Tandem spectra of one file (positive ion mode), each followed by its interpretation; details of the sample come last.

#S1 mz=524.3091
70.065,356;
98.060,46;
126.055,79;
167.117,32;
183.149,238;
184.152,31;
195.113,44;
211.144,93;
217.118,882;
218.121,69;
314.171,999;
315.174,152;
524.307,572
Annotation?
Ion C25H42N5O7+, likely [M+H]+ of C25H41N5O7; structure open. Retention 134 s.
Peak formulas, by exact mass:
- 524.307 precursor
- 314.171 C14H24N3O5+
- 217.118 C9H17N2O4+
- 211.144 C11H19N2O2+
- 195.113 C10H15N2O2+
- 126.055 C6H8NO2+
- 98.060 C5H8NO+
- 70.065 C4H8N+
Structure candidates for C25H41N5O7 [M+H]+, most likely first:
- 0.13 CCC(C)C(NC(=O)C1CCCN1)C(=O)N1CCCC1C(=O)N1CCCC1C(=O)NC(C(=O)O)C(C)O (in silico)
- 0.87 something else

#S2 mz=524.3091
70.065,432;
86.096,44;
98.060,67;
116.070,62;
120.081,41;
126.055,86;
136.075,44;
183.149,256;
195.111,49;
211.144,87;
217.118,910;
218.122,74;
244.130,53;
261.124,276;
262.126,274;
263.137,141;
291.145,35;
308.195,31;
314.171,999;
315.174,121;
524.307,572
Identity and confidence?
Ion C25H42N5O7+, likely [M+H]+ of C25H41N5O7; structure open. Retention 105 s.
Peak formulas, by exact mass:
- 524.307 precursor
- 314.171 C14H24N3O5+
- 217.118 C9H17N2O4+
- 211.144 C11H19N2O2+
- 136.075 C8H10NO+
- 126.055 C6H8NO2+
- 116.070 C5H10NO2+
- 98.060 C5H8NO+
- 86.096 C5H12N+
- 70.065 C4H8N+
Structure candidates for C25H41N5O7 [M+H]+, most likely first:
- 0.13 CCC(C)C(NC(=O)C1CCCN1)C(=O)N1CCCC1C(=O)N1CCCC1C(=O)NC(C(=O)O)C(C)O (in silico)
- 0.87 something else

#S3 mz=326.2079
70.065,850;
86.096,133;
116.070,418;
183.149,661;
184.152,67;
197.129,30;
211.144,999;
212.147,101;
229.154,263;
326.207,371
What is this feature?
Ion C16H28N3O4+, likely [M+H]+ of C16H27N3O4; structure open. Retention 95 s.
Peak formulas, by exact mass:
- 326.207 precursor
- 229.154 C11H21N2O3+ (C5H7NO lost)
- 211.144 C11H19N2O2+
- 116.070 C5H10NO2+
- 86.096 C5H12N+
- 70.065 C4H8N+
Structure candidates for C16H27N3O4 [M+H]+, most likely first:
- 0.21 Pro-Leu-Pro, CC(C)CC(NC(=O)C1CCCN1)C(=O)N1CCCC1C(=O)O
- 0.18 Pro-Ile-Pro, CCC(C)C(NC(=O)C1CCCN1)C(=O)N1CCCC1C(=O)O
- 0.61 something else

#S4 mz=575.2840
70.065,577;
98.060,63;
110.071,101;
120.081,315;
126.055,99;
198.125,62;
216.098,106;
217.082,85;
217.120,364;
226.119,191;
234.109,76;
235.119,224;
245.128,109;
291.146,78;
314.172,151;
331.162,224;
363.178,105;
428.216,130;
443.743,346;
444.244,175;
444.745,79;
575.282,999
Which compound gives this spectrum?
Ion C27H39N6O8+, likely [M+H]+ of C27H38N6O8; structure open. Retention 98 s.
Peak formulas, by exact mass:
- 575.282 precursor
- 444.244 C19H34N5O7+
- 428.216 C23H30N3O5+
- 245.128 C14H17N2O2+
- 235.119 C11H15N4O2+
- 226.119 C12H18O4+•
- 217.120 C12H15N3O+•
- 217.082 C9H9N6O+
- 216.098 C8H14N3O4+
- 126.055 C6H8NO2+
- 110.071 C5H8N3+
- 98.060 C5H8NO+
- 70.065 C4H8N+
Structure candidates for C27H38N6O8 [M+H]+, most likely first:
- 0.49 NC(=O)CCC(NC(=O)C1CCCN1C(=O)C1CCCN1C(=O)C(N)Cc1ccccc1)C(=O)NC(CO)C(=O)O
- 0.51 something else

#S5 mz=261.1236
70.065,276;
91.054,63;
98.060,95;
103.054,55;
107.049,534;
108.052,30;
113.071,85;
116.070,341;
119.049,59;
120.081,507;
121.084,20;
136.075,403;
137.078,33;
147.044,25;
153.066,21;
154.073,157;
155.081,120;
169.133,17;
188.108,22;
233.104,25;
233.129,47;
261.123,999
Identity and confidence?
C14H16N2O3, [M+H]+: cyclo(tyrosyl-prolyl) or an isomer (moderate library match). O=C1C(Cc2ccc(O)cc2)N=C(O)C2CCCN12. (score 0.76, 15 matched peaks). Retention 95 s.
Peak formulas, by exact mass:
- 261.123 precursor
- 155.081 C7H11N2O2+
- 154.073 C7H10N2O2+•
- 153.066 C7H9N2O2+
- 147.044 C9H7O2+
- 136.075 C8H10NO+
- 119.049 C8H7O+
- 113.071 C5H9N2O+
- 107.049 C7H7O+
- 98.060 C5H8NO+
- 91.054 C7H7+
- 70.065 C4H8N+

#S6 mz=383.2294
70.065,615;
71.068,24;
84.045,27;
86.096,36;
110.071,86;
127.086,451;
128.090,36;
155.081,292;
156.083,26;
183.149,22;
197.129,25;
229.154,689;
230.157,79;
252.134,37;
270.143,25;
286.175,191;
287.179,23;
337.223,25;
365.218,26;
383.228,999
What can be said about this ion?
Ion C18H31N4O5+, likely [M+H]+ of C18H30N4O5; structure open. Likely class: Polypeptides. Retention 83 s.
Peak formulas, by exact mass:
- 383.228 precursor
- 286.175 C13H24N3O4+ (C5H7NO lost)
- 252.134 C12H18N3O3+
- 229.154 C11H21N2O3+
- 155.081 C7H11N2O2+
- 127.086 C6H11N2O+
- 110.071 C5H8N3+
- 86.096 C5H12N+
- 70.065 C4H8N+
Structure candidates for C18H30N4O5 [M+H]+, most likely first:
- 0.13 CCC(C)C(NC(=O)C1CCCN1C(=O)CNC(=O)C1CCCN1)C(=O)O (in silico)
- 0.05 CC(C)CC(NC(=O)C1CCCN1C(=O)CNC(=O)C1CCCN1)C(=O)O (in silico)
- 0.82 something else

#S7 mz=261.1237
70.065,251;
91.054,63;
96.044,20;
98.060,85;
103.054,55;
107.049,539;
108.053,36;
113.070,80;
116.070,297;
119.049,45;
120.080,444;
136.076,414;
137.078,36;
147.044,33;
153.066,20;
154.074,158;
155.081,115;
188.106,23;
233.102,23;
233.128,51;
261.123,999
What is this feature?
[M+H]+ of C14H16N2O3. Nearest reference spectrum cyclo(tyrosyl-prolyl), O=C1C(Cc2ccc(O)cc2)N=C(O)C2CCCN12; the fit is partial, so an isomer is as likely. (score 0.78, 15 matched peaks). Retention 96 s.
Peak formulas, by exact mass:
- 261.123 precursor
- 233.128 C13H17N2O2+ (CO lost)
- 188.106 C12H14NO+ (C2H3NO2 lost)
- 155.081 C7H11N2O2+
- 154.074 C7H10N2O2+•
- 153.066 C7H9N2O2+
- 147.044 C9H7O2+
- 136.076 C8H10NO+
- 119.049 C8H7O+
- 113.070 C5H9N2O+
- 107.049 C7H7O+
- 98.060 C5H8NO+
- 91.054 C7H7+
- 70.065 C4H8N+

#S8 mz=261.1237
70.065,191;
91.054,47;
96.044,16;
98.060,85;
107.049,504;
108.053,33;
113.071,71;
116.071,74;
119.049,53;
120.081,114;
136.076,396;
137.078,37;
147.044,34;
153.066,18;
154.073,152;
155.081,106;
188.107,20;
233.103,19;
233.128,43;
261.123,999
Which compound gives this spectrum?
C14H16N2O3, seen as [M+H]+. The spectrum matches cyclo(tyrosyl-prolyl), O=C1C(Cc2ccc(O)cc2)N=C(O)C2CCCN12 (MSI level 2). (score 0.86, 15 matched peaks). Retention 111 s.
Peak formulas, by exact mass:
- 261.123 precursor
- 233.128 C13H17N2O2+ (CO lost)
- 188.107 C12H14NO+ (C2H3NO2 lost)
- 155.081 C7H11N2O2+
- 154.073 C7H10N2O2+•
- 153.066 C7H9N2O2+
- 147.044 C9H7O2+
- 136.076 C8H10NO+ tyrosine immonium
- 119.049 C8H7O+
- 113.071 C5H9N2O+
- 107.049 C7H7O+ hydroxybenzyl
- 98.060 C5H8NO+
- 91.054 C7H7+ benzyl/tropylium
- 70.065 C4H8N+ pyrrolinium (proline/pyrrolidine immonium)

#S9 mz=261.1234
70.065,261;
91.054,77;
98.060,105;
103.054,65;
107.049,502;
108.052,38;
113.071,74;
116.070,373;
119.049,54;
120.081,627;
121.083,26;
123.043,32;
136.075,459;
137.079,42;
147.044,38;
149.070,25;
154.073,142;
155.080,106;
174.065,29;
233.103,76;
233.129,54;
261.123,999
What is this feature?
Composition C14H17N2O3+; not identified further. Possibly formed in the source. Retention 124 s.
Peak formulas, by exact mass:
- 261.123 precursor
- 233.129 C13H17N2O2+ (CO lost)
- 233.103 C13H15NO3+•
- 155.080 C7H11N2O2+
- 154.073 C7H10N2O2+•
- 149.070 C8H9N2O+
- 147.044 C9H7O2+
- 136.075 C8H10NO+
- 123.043 C7H7O2+
- 119.049 C8H7O+
- 116.070 C5H10NO2+
- 113.071 C5H9N2O+
- 107.049 C7H7O+
- 103.054 C8H7+
- 98.060 C5H8NO+
- 91.054 C7H7+
- 70.065 C4H8N+

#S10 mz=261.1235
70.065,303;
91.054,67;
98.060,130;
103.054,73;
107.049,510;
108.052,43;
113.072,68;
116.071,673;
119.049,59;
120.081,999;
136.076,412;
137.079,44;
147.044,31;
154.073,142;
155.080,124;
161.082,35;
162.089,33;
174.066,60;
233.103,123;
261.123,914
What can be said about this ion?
Composition C14H17N2O3+; not identified further. Likely class: Carboxylic acids and derivatives. Possibly formed in the source. Retention 125 s.
Peak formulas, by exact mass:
- 261.123 precursor
- 233.103 C13H15NO3+•
- 155.080 C7H11N2O2+
- 154.073 C7H10N2O2+•
- 136.076 C8H10NO+
- 119.049 C8H7O+
- 116.071 C5H10NO2+
- 113.072 C5H9N2O+
- 107.049 C7H7O+
- 103.054 C8H7+
- 98.060 C5H8NO+
- 91.054 C7H7+
- 70.065 C4H8N+

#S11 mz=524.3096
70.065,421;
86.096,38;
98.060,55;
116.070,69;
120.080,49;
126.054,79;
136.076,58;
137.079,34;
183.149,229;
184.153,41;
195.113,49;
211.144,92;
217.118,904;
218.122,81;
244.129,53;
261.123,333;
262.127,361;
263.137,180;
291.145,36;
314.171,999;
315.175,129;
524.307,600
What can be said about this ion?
Ion C25H42N5O7+, likely [M+H]+ of C25H41N5O7; structure open. Likely class: Polypeptides. Retention 107 s.
Peak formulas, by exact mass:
- 524.307 precursor
- 314.171 C14H24N3O5+
- 263.137 C12H17N5O2+•
- 261.123 C14H17N2O3+
- 244.129 C10H18N3O4+
- 217.118 C9H17N2O4+
- 211.144 C11H19N2O2+
- 136.076 C8H10NO+
- 126.054 C6H8NO2+
- 116.070 C5H10NO2+
- 98.060 C5H8NO+
- 70.065 C4H8N+
Structure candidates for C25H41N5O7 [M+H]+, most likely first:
- 0.13 CCC(C)C(NC(=O)C1CCCN1)C(=O)N1CCCC1C(=O)N1CCCC1C(=O)NC(C(=O)O)C(C)O (in silico)
- 0.87 something else

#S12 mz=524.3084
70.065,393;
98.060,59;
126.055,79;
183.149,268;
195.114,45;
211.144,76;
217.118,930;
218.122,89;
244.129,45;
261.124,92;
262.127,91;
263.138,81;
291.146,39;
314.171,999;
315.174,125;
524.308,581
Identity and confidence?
Ion C25H42N5O7+, likely [M+H]+ of C25H41N5O7; structure open. Retention 121 s.
Peak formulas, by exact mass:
- 524.308 precursor
- 314.171 C14H24N3O5+
- 263.138 C14H19N2O3+
- 262.127 C11H20NO6+
- 244.129 C10H18N3O4+
- 217.118 C9H17N2O4+
- 211.144 C11H19N2O2+
- 126.055 C6H8NO2+
- 98.060 C5H8NO+
- 70.065 C4H8N+
Structure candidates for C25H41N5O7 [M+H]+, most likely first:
- 0.13 CCC(C)C(NC(=O)C1CCCN1)C(=O)N1CCCC1C(=O)N1CCCC1C(=O)NC(C(=O)O)C(C)O (in silico)
- 0.87 something else

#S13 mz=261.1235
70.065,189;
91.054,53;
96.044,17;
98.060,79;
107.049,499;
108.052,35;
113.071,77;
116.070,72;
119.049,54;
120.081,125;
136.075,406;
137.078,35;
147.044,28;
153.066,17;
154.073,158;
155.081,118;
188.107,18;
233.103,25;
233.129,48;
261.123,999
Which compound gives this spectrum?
[M+H]+ of cyclo(tyrosyl-prolyl) (C14H16N2O3); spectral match. O=C1C(Cc2ccc(O)cc2)N=C(O)C2CCCN12. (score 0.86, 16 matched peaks) Possibly an in-source product of S11. Retention 108 s.
Peak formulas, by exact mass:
- 261.123 precursor
- 233.129 C13H17N2O2+ (CO lost)
- 188.107 C12H14NO+ (C2H3NO2 lost)
- 155.081 C7H11N2O2+
- 154.073 C7H10N2O2+•
- 153.066 C7H9N2O2+
- 147.044 C9H7O2+
- 136.075 C8H10NO+ tyrosine immonium
- 119.049 C8H7O+
- 113.071 C5H9N2O+
- 107.049 C7H7O+ hydroxybenzyl
- 98.060 C5H8NO+
- 91.054 C7H7+ benzyl/tropylium
- 70.065 C4H8N+ pyrrolinium (proline/pyrrolidine immonium)

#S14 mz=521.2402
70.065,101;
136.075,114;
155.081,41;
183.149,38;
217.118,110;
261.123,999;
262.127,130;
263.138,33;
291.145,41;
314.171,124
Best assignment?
Composition C28H33N4O6+; not identified further. Likely class: Carboxylic acids and derivatives. Retention 120 s.
Peak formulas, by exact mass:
- 291.145 C14H19N4O3+
- 261.123 C14H17N2O3+
- 217.118 C9H17N2O4+
- 155.081 C7H11N2O2+
- 136.075 C8H10NO+
- 70.065 C4H8N+

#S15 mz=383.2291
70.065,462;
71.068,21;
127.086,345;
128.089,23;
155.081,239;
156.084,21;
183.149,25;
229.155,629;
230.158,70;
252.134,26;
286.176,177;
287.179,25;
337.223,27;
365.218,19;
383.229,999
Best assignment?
Ion C18H31N4O5+, likely [M+H]+ of C18H30N4O5; structure open. Retention 93 s.
Peak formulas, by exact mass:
- 383.229 precursor
- 337.223 C17H29N4O3+ (CH2O2 lost)
- 286.176 C13H24N3O4+ (C5H7NO lost)
- 252.134 C12H18N3O3+
- 229.155 C11H21N2O3+
- 155.081 C7H11N2O2+
- 127.086 C6H11N2O+
- 70.065 C4H8N+
Structure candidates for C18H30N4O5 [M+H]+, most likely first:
- 0.13 CCC(C)C(NC(=O)C1CCCN1C(=O)CNC(=O)C1CCCN1)C(=O)O (in silico)
- 0.05 CC(C)CC(NC(=O)C1CCCN1C(=O)CNC(=O)C1CCCN1)C(=O)O (in silico)
- 0.82 something else

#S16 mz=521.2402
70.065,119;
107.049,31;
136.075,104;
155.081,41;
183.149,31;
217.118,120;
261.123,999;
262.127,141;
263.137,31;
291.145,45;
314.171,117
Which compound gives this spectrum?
Composition C28H33N4O6+; not identified further. Retention 119 s.
Peak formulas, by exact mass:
- 314.171 C14H24N3O5+
- 291.145 C14H19N4O3+
- 261.123 C14H17N2O3+
- 217.118 C9H17N2O4+
- 155.081 C7H11N2O2+
- 136.075 C8H10NO+
- 70.065 C4H8N+

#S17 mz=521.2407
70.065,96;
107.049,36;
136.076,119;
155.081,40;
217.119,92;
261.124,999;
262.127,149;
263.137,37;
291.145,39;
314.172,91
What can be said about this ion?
Composition C28H33N4O6+; not identified further. Retention 103 s.
Peak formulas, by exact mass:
- 261.124 C14H17N2O3+
- 136.076 C8H10NO+
- 70.065 C4H8N+

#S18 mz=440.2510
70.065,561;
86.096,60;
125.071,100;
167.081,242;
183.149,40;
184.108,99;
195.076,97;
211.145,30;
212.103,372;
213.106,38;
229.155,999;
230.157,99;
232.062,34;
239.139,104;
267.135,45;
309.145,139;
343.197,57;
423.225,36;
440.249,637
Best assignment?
Ion C20H34N5O6+, likely [M+H]+ of C20H33N5O6; structure open. Retention 83 s.
Peak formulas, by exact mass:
- 440.249 precursor
- 343.197 C15H27N4O5+ (C5H7NO lost)
- 309.145 C15H21N2O5+
- 239.139 C12H19N2O3+
- 229.155 C11H21N2O3+
- 212.103 C9H14N3O3+
- 195.076 C9H11N2O3+
- 184.108 C8H14N3O2+
- 167.081 C8H11N2O2+
- 125.071 C6H9N2O+
- 86.096 C5H12N+
- 70.065 C4H8N+

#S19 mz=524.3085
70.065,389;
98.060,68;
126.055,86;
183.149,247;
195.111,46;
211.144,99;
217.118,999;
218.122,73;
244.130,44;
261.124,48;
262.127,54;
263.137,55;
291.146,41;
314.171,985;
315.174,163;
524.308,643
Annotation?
Ion C25H42N5O7+, likely [M+H]+ of C25H41N5O7; structure open. Retention 122 s.
Peak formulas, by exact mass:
- 524.308 precursor
- 314.171 C14H24N3O5+
- 217.118 C9H17N2O4+
- 211.144 C11H19N2O2+
- 195.111 C10H15N2O2+
- 126.055 C6H8NO2+
- 98.060 C5H8NO+
- 70.065 C4H8N+
Structure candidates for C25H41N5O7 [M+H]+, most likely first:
- 0.13 CCC(C)C(NC(=O)C1CCCN1)C(=O)N1CCCC1C(=O)N1CCCC1C(=O)NC(C(=O)O)C(C)O (in silico)
- 0.87 something else

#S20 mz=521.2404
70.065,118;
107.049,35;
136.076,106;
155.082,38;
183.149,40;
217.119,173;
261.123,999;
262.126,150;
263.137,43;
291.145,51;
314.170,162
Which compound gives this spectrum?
Composition C28H33N4O6+; not identified further. Likely class: Carboxylic acids and derivatives. Retention 121 s.
Peak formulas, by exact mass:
- 314.170 C14H24N3O5+
- 291.145 C14H19N4O3+
- 261.123 C14H17N2O3+
- 136.076 C8H10NO+
- 70.065 C4H8N+

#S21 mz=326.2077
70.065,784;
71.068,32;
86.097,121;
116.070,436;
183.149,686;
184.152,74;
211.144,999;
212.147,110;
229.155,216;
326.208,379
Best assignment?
Ion C16H28N3O4+, likely [M+H]+ of C16H27N3O4; structure open. Retention 93 s.
Peak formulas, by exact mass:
- 326.208 precursor
- 229.155 C11H21N2O3+ (C5H7NO lost)
- 211.144 C11H19N2O2+
- 116.070 C5H10NO2+
- 86.097 C5H12N+
- 70.065 C4H8N+
Structure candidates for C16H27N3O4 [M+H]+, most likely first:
- 0.21 Pro-Leu-Pro, CC(C)CC(NC(=O)C1CCCN1)C(=O)N1CCCC1C(=O)O
- 0.18 Pro-Ile-Pro, CCC(C)C(NC(=O)C1CCCN1)C(=O)N1CCCC1C(=O)O
- 0.61 something else

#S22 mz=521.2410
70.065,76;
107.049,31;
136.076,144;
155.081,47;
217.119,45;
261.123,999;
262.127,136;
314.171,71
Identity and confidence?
Composition C28H33N4O6+; not identified further. Likely class: Carboxylic acids and derivatives. Retention 106 s.
Peak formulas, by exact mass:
- 314.171 C14H24N3O5+
- 261.123 C14H17N2O3+
- 217.119 C9H17N2O4+
- 155.081 C7H11N2O2+
- 136.076 C8H10NO+
- 70.065 C4H8N+

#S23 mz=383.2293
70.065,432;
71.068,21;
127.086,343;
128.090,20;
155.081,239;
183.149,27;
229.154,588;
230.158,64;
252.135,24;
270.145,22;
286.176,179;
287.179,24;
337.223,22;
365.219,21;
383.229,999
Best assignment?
Ion C18H31N4O5+, likely [M+H]+ of C18H30N4O5; structure open. Likely class: Polypeptides. Retention 94 s.
Peak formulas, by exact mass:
- 383.229 precursor
- 286.176 C13H24N3O4+ (C5H7NO lost)
- 229.154 C11H21N2O3+
- 155.081 C7H11N2O2+
- 127.086 C6H11N2O+
- 70.065 C4H8N+
Structure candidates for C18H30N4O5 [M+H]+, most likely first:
- 0.13 CCC(C)C(NC(=O)C1CCCN1C(=O)CNC(=O)C1CCCN1)C(=O)O (in silico)
- 0.05 CC(C)CC(NC(=O)C1CCCN1C(=O)CNC(=O)C1CCCN1)C(=O)O (in silico)
- 0.82 something else

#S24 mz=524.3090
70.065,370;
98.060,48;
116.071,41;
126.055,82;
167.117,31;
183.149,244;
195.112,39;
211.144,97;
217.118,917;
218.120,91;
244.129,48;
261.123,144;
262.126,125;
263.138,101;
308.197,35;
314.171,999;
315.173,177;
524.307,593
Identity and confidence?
Ion C25H42N5O7+, likely [M+H]+ of C25H41N5O7; structure open. Likely class: Polypeptides. Retention 119 s.
Peak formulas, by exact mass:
- 524.307 precursor
- 314.171 C14H24N3O5+
- 263.138 C14H19N2O3+
- 261.123 C14H17N2O3+
- 244.129 C10H18N3O4+
- 217.118 C9H17N2O4+
- 211.144 C11H19N2O2+
- 126.055 C6H8NO2+
- 116.071 C5H10NO2+
- 98.060 C5H8NO+
- 70.065 C4H8N+
Structure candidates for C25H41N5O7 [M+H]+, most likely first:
- 0.13 CCC(C)C(NC(=O)C1CCCN1)C(=O)N1CCCC1C(=O)N1CCCC1C(=O)NC(C(=O)O)C(C)O (in silico)
- 0.87 something else

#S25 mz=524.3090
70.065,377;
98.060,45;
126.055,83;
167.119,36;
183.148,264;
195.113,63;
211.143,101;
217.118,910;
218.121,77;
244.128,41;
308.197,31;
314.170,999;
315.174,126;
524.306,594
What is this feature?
Ion C25H42N5O7+, likely [M+H]+ of C25H41N5O7; structure open. Likely class: Polypeptides. Retention 135 s.
Peak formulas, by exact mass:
- 524.306 precursor
- 314.170 C14H24N3O5+
- 244.128 C10H18N3O4+
- 217.118 C9H17N2O4+
- 211.143 C11H19N2O2+
- 195.113 C10H15N2O2+
- 126.055 C6H8NO2+
- 98.060 C5H8NO+
- 70.065 C4H8N+
Structure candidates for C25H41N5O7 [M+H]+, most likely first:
- 0.13 CCC(C)C(NC(=O)C1CCCN1)C(=O)N1CCCC1C(=O)N1CCCC1C(=O)NC(C(=O)O)C(C)O (in silico)
- 0.87 something else

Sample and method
Organism or sample type: Burkholderia
Instrument: impact
Time: 48 h
Strain: Burkholderia thailandensis E264
Medium: LB
Extract: solid-phase extraction
Data set: Burkholderia trimethoprim LB
Tags: Burkholderia, Trimethoprim
